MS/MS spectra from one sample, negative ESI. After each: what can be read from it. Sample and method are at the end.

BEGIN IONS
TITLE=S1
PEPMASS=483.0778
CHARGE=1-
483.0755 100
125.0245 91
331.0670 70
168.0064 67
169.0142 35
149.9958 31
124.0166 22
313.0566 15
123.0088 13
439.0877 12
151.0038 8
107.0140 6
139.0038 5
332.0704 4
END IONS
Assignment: Tentative: [3,4,5-trihydroxy-6-(3,4,5-trihydroxybenzoyl)oxyoxan-2-yl]methyl 3,4,5-trihydroxybenzoate (C20H20O14, [M-H]-), O=C(OCC1OC(OC(=O)c2cc(O)c(O)c(O)c2)C(O)C(O)C1O)c1cc(O)c(O)c(O)c1, or a close isomer. Compound class: Phenylpropanoids and polyketides / Tannins. Energy setting: 27.5.
Fragment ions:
- 124.0166 = C6H4O3-•
- 125.0245 = C6H5O3-
- 168.0064 = C7H4O5-•
- 169.0142 = C7H5O5-
- 483.0755 = C20H19O14- precursor

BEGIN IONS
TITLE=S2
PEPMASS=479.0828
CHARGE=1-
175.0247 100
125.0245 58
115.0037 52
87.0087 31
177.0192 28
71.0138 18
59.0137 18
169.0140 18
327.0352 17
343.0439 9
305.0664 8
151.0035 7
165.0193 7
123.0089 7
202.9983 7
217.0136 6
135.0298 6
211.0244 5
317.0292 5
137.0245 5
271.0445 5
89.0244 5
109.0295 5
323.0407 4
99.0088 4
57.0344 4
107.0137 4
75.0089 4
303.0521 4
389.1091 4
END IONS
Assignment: Ion C21H19O13-, likely [M-H]- of C21H20O13; structure open. Confidence 0.94. Energy setting: 27.5.
Fragment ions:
- 57.0344 = C3H5O-
- 59.0137 = C2H3O2-
- 71.0138 = C3H3O2-
- 75.0089 = C2H3O3-
- 87.0087 = C3H3O3-
- 89.0244 = C3H5O3-
- 99.0088 = C4H3O3-
- 109.0295 = C6H5O2-
- 115.0037 = C4H3O4-
- 125.0245 = C6H5O3-
- 135.0298 = C4H7O5-
- 137.0245 = C7H5O3-
- 165.0193 = C8H5O4-
- 169.0140 = C7H5O5-
- 175.0247 = C6H7O6-
- 177.0192 = C9H5O4-
- 211.0244 = C9H7O6-
- 303.0521 = C15H11O7- (loss of C6H8O6)
- 305.0664 = C15H13O7- (loss of C6H6O6)
- 323.0407 = C14H11O9- (loss of C7H8O4)
- 327.0352 = C13H11O10- (loss of C8H8O3)

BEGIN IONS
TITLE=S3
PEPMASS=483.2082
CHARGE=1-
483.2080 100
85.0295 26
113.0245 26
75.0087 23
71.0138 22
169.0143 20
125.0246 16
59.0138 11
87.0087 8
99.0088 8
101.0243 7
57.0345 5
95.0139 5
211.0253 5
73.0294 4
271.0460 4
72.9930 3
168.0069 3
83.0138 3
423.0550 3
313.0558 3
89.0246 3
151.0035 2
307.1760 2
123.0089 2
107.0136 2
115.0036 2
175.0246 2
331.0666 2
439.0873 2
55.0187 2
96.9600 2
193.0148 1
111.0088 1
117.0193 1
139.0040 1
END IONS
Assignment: Ion C20H35O13-, likely [M-H]- of C20H36O13; structure open. Confidence 0.96. Energy setting: 27.5.
Fragment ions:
- 55.0187 = C3H3O-
- 57.0345 = C3H5O-
- 59.0138 = C2H3O2-
- 71.0138 = C3H3O2-
- 72.9930 = C2HO3-
- 73.0294 = C3H5O2-
- 75.0087 = C2H3O3-
- 83.0138 = C4H3O2-
- 85.0295 = C4H5O2-
- 87.0087 = C3H3O3-
- 89.0246 = C3H5O3-
- 95.0139 = C5H3O2-
- 99.0088 = C4H3O3-
- 101.0243 = C4H5O3-
- 111.0088 = C5H3O3-
- 113.0245 = C5H5O3-
- 115.0036 = C4H3O4-
- 117.0193 = C4H5O4-
- 125.0246 = C6H5O3-
- 168.0069 = C7H4O5-•
- 169.0143 = C7H5O5-
- 175.0246 = C6H7O6-
- 193.0148 = C9H5O5-
- 211.0253 = C9H7O6-
- 307.1760 = C14H27O7- (loss of C6H8O6)
- 483.2080 = C20H35O13- precursor

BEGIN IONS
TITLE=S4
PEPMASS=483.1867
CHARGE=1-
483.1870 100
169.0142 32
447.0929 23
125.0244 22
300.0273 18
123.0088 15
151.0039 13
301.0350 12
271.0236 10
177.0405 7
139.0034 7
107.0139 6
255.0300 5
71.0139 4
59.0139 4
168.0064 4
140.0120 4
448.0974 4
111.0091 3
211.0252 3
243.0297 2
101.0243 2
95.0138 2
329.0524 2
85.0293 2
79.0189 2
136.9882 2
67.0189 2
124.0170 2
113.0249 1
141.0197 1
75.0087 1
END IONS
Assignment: Ion C23H31O11-, likely [M-H]- of C23H32O11; structure open. Confidence 0.94. Energy setting: 27.5.
Fragment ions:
- 59.0139 = C2H3O2-
- 67.0189 = C4H3O-
- 71.0139 = C3H3O2-
- 75.0087 = C2H3O3-
- 79.0189 = C5H3O-
- 85.0293 = C4H5O2-
- 95.0138 = C5H3O2-
- 101.0243 = C4H5O3-
- 111.0091 = C5H3O3-
- 113.0249 = C5H5O3-
- 125.0244 = C6H5O3-
- 140.0120 = C6H4O4-•
- 141.0197 = C6H5O4-
- 168.0064 = C7H4O5-•
- 169.0142 = C7H5O5-
- 177.0405 = C6H9O6-
- 211.0252 = C9H7O6-
- 243.0297 = C13H7O5-
- 329.0524 = C13H13O10- (loss of C10H18O)
- 483.1870 = C23H31O11- precursor
Ranked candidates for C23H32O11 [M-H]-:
- CC(C)(O)C1CC=C(COC2OC(COC(=O)c3cc(O)c(O)c(O)c3)C(O)C(O)C2O)CC1: 0.10
- CC1(C)OC2(C)CCC1CC2OC1OC(COC(=O)c2cc(O)c(O)c(O)c2)C(O)C(O)C1O: 0.06
- not listed: 0.84

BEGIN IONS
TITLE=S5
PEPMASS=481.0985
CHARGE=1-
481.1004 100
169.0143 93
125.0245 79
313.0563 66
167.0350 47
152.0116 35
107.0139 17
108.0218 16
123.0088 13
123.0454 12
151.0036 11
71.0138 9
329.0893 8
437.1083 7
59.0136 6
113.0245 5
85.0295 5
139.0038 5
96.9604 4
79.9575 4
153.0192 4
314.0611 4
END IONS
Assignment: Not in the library, but it fragments like a known compound (COc1cc(C(=O)O)ccc1OC1OC(COC(=O)c2ccc(O)c(O)c2)C(O)C(O)C1O) offset by +15.9949 = +O. 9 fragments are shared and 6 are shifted. Ion C21H21O13-, neutral C21H22O13. Likely change: an extra oxygen (hydroxylated or oxidized form). The scaffold is a hypothesis. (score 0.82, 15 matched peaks). Energy setting: 27.5.
Fragment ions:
- 59.0136 = C2H3O2-
- 71.0138 = C3H3O2-
- 85.0295 = C4H5O2-
- 108.0218 = C6H4O2-•
- 113.0245 = C5H5O3-
- 123.0454 = C7H7O2-
- 125.0245 = C6H5O3-
- 152.0116 = C7H4O4-•
- 153.0192 = C7H5O4-
- 167.0350 = C8H7O4-
- 169.0143 = C7H5O5-
- 313.0563 = C13H13O9- (loss of C8H8O4)
- 481.1004 = C21H21O13- precursor

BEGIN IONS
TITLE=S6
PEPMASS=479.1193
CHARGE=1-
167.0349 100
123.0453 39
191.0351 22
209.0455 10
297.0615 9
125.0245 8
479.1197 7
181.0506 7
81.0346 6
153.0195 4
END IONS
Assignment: Ion C22H23O12-, likely [M-H]- of C22H24O12; structure open. Confidence 0.99. Energy setting: 27.5.
Fragment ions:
- 81.0346 = C5H5O-
- 123.0453 = C7H7O2-
- 125.0245 = C6H5O3-
- 153.0195 = C7H5O4-
- 167.0349 = C8H7O4-
- 181.0506 = C9H9O4-
- 191.0351 = C10H7O4-
- 209.0455 = C10H9O5-
- 297.0615 = C13H13O8- (loss of C9H10O4)
- 479.1197 = C22H23O12- precursor

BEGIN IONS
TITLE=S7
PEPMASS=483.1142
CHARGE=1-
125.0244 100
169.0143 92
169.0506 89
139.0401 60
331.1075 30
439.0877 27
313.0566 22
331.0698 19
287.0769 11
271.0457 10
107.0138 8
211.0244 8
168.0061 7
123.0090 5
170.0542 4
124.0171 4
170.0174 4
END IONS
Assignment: Composition C21H23O13-; not identified further. Class: Organooxygen compounds. Confidence 1.00. Energy setting: 27.5.
Fragment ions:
- 125.0244 = C6H5O3-
- 139.0401 = C7H7O3-
- 169.0143 = C7H5O5-
- 169.0506 = C8H9O4-
- 211.0244 = C9H7O6-
- 271.0457 = C11H11O8-
- 287.0769 = C12H15O8- (loss of C9H8O5)
- 313.0566 = C13H13O9- (loss of C8H10O4)
- 439.0877 = C19H19O12- (loss of C2H4O)

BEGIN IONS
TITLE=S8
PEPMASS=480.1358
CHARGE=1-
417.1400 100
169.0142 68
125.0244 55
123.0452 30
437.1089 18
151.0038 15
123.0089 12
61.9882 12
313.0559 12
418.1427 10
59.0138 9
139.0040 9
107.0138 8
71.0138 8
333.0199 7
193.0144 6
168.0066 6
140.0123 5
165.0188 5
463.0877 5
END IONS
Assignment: Formula only (level 4): ion C18H26NO14-; adduct uncertain. Energy setting: 27.5.
Fragment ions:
- 59.0138 = C2H3O2-
- 71.0138 = C3H3O2-
- 123.0452 = C7H7O2-
- 125.0244 = C6H5O3-
- 165.0188 = C8H5O4-
- 169.0142 = C7H5O5-
- 193.0144 = C9H5O5-
- 313.0559 = C13H13O9- (loss of C5H13NO5)

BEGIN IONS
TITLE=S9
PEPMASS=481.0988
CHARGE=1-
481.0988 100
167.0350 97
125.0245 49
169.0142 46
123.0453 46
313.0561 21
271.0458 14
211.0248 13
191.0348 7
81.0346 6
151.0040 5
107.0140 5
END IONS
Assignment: Composition C21H21O13-; not identified further. Class: Organooxygen compounds. Confidence 1.00. Energy setting: 27.5.
Fragment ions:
- 81.0346 = C5H5O-
- 123.0453 = C7H7O2-
- 125.0245 = C6H5O3-
- 167.0350 = C8H7O4-
- 169.0142 = C7H5O5-
- 191.0348 = C10H7O4-
- 211.0248 = C9H7O6-
- 271.0458 = C11H11O8-
- 313.0561 = C13H13O9- (loss of C8H8O4)
- 481.0988 = C21H21O13- precursor

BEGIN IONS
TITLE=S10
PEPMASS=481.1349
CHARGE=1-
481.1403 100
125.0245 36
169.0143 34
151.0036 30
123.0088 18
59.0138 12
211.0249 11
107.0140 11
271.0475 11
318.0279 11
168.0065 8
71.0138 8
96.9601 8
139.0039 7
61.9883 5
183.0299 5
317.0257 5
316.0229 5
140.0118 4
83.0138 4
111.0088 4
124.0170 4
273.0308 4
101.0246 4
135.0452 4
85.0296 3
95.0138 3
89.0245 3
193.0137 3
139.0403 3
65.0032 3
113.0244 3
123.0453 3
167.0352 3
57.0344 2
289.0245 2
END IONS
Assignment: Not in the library, but it fragments like Eucalmaidin B (CC(C)(O)C1CC=C(C(=O)OCC2OC(Oc3c(O)cc(C(=O)O)cc3O)C(O)C(O)C2O)CC1) offset by -16.0313 = -CH4. 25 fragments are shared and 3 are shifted. That gives C22H26O12 ([M-H]-). The link is tentative. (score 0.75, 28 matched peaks). Energy setting: 27.5.
Fragment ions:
- 57.0344 = C3H5O-
- 59.0138 = C2H3O2-
- 71.0138 = C3H3O2-
- 83.0138 = C4H3O2-
- 85.0296 = C4H5O2-
- 89.0245 = C3H5O3-
- 95.0138 = C5H3O2-
- 101.0246 = C4H5O3-
- 111.0088 = C5H3O3-
- 113.0244 = C5H5O3-
- 123.0453 = C7H7O2-
- 124.0170 = C6H4O3-•
- 125.0245 = C6H5O3-
- 139.0403 = C7H7O3-
- 140.0118 = C6H4O4-•
- 167.0352 = C8H7O4-
- 168.0065 = C7H4O5-•
- 169.0143 = C7H5O5-
- 183.0299 = C8H7O5-
- 193.0137 = C9H5O5-
- 211.0249 = C9H7O6-
- 481.1403 = C22H25O12- precursor

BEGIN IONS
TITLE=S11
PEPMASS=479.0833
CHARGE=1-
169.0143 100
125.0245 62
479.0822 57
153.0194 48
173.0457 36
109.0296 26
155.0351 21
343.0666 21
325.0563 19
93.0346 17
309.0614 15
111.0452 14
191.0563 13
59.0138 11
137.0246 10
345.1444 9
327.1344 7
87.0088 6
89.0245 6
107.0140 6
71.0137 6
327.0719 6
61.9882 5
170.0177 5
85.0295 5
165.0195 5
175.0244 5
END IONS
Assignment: Ion C21H19O13-, likely [M-H]- of C21H20O13; structure open. Confidence 1.00. Energy setting: 27.5.
Fragment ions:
- 59.0138 = C2H3O2-
- 71.0137 = C3H3O2-
- 85.0295 = C4H5O2-
- 87.0088 = C3H3O3-
- 89.0245 = C3H5O3-
- 93.0346 = C6H5O-
- 109.0296 = C6H5O2-
- 111.0452 = C6H7O2-
- 125.0245 = C6H5O3-
- 137.0246 = C7H5O3-
- 153.0194 = C7H5O4-
- 155.0351 = C7H7O4-
- 165.0195 = C8H5O4-
- 169.0143 = C7H5O5-
- 173.0457 = C7H9O5-
- 175.0244 = C6H7O6-
- 191.0563 = C7H11O6-
- 309.0614 = C14H13O8- (loss of C7H6O5)
- 325.0563 = C14H13O9- (loss of C7H6O4)
- 327.0719 = C14H15O9- (loss of C7H4O4)
- 343.0666 = C14H15O10- (loss of C7H4O3)
- 479.0822 = C21H19O13- precursor
Ranked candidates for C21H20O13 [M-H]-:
- O=C(OC1CC(O)(C(=O)O)CC(O)C1OC(=O)c1cc(O)c(O)c(O)c1)c1ccc(O)c(O)c1 (in silico): 0.07
- O=C(OC1CC(O)(C(=O)O)CC(O)C1OC(=O)c1ccc(O)c(O)c1)c1cc(O)c(O)c(O)c1 (in silico): 0.06
- not listed: 0.87

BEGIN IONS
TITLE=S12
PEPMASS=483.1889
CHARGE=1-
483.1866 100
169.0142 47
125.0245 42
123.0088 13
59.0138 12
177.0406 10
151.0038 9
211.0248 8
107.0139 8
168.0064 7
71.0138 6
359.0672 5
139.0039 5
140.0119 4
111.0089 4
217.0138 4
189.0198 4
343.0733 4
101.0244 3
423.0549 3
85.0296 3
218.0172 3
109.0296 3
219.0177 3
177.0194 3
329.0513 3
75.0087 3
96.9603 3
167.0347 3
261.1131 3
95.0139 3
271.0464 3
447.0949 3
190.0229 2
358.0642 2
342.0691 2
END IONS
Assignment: Ion C23H31O11-, likely [M-H]- of C23H32O11; structure open. Confidence 0.96. Energy setting: 27.5.
Fragment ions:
- 59.0138 = C2H3O2-
- 71.0138 = C3H3O2-
- 75.0087 = C2H3O3-
- 85.0296 = C4H5O2-
- 95.0139 = C5H3O2-
- 101.0244 = C4H5O3-
- 109.0296 = C6H5O2-
- 111.0089 = C5H3O3-
- 125.0245 = C6H5O3-
- 167.0347 = C8H7O4-
- 168.0064 = C7H4O5-•
- 169.0142 = C7H5O5-
- 177.0194 = C9H5O4-
- 177.0406 = C6H9O6-
- 211.0248 = C9H7O6-
- 261.1131 = C15H17O4-
- 271.0464 = C11H11O8-
- 329.0513 = C13H13O10- (loss of C10H18O)
- 483.1866 = C23H31O11- precursor
Ranked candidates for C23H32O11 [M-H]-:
- CC(C)(O)C1CC=C(COC2OC(COC(=O)c3cc(O)c(O)c(O)c3)C(O)C(O)C2O)CC1: 0.10
- CC1(C)OC2(C)CCC1CC2OC1OC(COC(=O)c2cc(O)c(O)c(O)c2)C(O)C(O)C1O: 0.06
- not listed: 0.84

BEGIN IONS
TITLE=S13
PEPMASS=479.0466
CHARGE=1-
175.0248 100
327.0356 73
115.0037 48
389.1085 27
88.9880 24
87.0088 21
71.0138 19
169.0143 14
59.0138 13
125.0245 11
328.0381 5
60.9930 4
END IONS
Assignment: Best ion formula, uncertain: C20H15O14-. Confidence 0.71. Energy setting: 27.5.
Fragment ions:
- 59.0138 = C2H3O2-
- 60.9930 = CHO3-
- 71.0138 = C3H3O2-
- 87.0088 = C3H3O3-
- 88.9880 = C2HO4-
- 115.0037 = C4H3O4-
- 125.0245 = C6H5O3-
- 169.0143 = C7H5O5-
- 175.0248 = C6H7O6-
- 327.0356 = C13H11O10- (loss of C7H4O4)

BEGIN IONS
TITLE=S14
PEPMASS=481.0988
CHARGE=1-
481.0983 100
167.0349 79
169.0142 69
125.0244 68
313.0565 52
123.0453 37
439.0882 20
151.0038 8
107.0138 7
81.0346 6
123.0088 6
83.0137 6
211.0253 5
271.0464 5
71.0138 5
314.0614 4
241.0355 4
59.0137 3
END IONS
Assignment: Composition C21H21O13-; not identified further. Class: Organooxygen compounds. Confidence 1.00. Energy setting: 27.5.
Fragment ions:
- 59.0137 = C2H3O2-
- 71.0138 = C3H3O2-
- 81.0346 = C5H5O-
- 83.0137 = C4H3O2-
- 123.0453 = C7H7O2-
- 125.0244 = C6H5O3-
- 167.0349 = C8H7O4-
- 169.0142 = C7H5O5-
- 211.0253 = C9H7O6-
- 241.0355 = C10H9O7-
- 271.0464 = C11H11O8-
- 313.0565 = C13H13O9- (loss of C8H8O4)
- 439.0882 = C19H19O12- (loss of C2H2O)
- 481.0983 = C21H21O13- precursor

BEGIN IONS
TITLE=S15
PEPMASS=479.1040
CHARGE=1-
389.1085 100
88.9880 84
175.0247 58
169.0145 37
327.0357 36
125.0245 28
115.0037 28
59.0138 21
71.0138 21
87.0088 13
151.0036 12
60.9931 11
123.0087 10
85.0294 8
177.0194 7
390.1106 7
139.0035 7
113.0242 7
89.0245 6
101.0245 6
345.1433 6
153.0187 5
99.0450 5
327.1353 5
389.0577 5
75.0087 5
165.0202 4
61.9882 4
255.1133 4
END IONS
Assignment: Best ion formula, uncertain: C18H23O15-. Confidence 0.57. Energy setting: 27.5.
Fragment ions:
- 59.0138 = C2H3O2-
- 60.9931 = CHO3-
- 71.0138 = C3H3O2-
- 75.0087 = C2H3O3-
- 85.0294 = C4H5O2-
- 87.0088 = C3H3O3-
- 88.9880 = C2HO4-
- 89.0245 = C3H5O3-
- 99.0450 = C5H7O2-
- 101.0245 = C4H5O3-
- 113.0242 = C5H5O3-
- 115.0037 = C4H3O4-
- 125.0245 = C6H5O3-
- 153.0187 = C7H5O4-
- 165.0202 = C8H5O4-
- 169.0145 = C7H5O5-
- 175.0247 = C6H7O6-
- 177.0194 = C9H5O4-
- 327.0357 = C13H11O10- (loss of C5H12O5)
- 389.0577 = C11H17O15- (loss of C7H6)
- 389.1085 = C16H21O11- (loss of C2H2O4)
Ranked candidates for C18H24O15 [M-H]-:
- O=C(O)c1cc(O)c(O)c(OC2OC(COC3(O)OCC(O)(CO)C3O)C(O)C(O)C2O)c1: 0.14
- not listed: 0.86

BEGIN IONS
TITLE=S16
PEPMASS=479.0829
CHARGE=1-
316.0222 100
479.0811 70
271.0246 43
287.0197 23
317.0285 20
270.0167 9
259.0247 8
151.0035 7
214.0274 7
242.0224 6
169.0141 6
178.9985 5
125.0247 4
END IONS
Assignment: Myricetin-3-O-galactoside, C21H20O13, [M-H]-, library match (level 2). SMILES O=c1c(OC2OC(CO)C(O)C(O)C2O)c(-c2cc(O)c(O)c(O)c2)oc2cc(O)cc(O)c12 Regioisomers cannot be ruled out by MS2. Class: Phenylpropanoids and polyketides / Flavonoids. Energy setting: 27.5.
Fragment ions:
- 125.0247 = C6H5O3-
- 169.0141 = C7H5O5-
- 259.0247 = C13H7O6-
- 316.0222 = C15H8O8-•
- 479.0811 = C21H19O13- precursor

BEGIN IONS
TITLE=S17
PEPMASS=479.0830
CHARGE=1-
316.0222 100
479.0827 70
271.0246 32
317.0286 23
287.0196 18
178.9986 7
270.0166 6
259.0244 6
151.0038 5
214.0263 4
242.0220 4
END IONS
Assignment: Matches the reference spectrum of Myricetin-3-O-galactoside. Formula C21H20O13, ion [M-H]-, structure O=c1c(OC2OC(CO)C(O)C(O)C2O)c(-c2cc(O)c(O)c(O)c2)oc2cc(O)cc(O)c12. Regioisomers cannot be ruled out by MS2. Compound class: Phenylpropanoids and polyketides > Flavonoids. Energy setting: 27.5.
Fragment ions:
- 259.0244 = C13H7O6-
- 316.0222 = C15H8O8-•
- 479.0827 = C21H19O13- precursor

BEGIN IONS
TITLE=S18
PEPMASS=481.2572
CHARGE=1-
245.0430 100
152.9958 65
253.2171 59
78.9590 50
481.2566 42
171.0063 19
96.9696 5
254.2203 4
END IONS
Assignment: Lipid: LPG 16:1 (C22H43O9P, [M-H]-). Energy setting: 27.5.
Fragment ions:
- 78.9590 = O3P-
- 96.9696 = H2O4P-
- 152.9958 = C3H6O5P-
- 171.0063 = C3H8O6P-
- 245.0430 = C6H14O8P-
- 253.2171 = C16H29O2-
- 481.2566 = C22H42O9P- precursor

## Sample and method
Study organism: Calliandra haematocephala
Mass spectrometer: Q Exactive
Dataset: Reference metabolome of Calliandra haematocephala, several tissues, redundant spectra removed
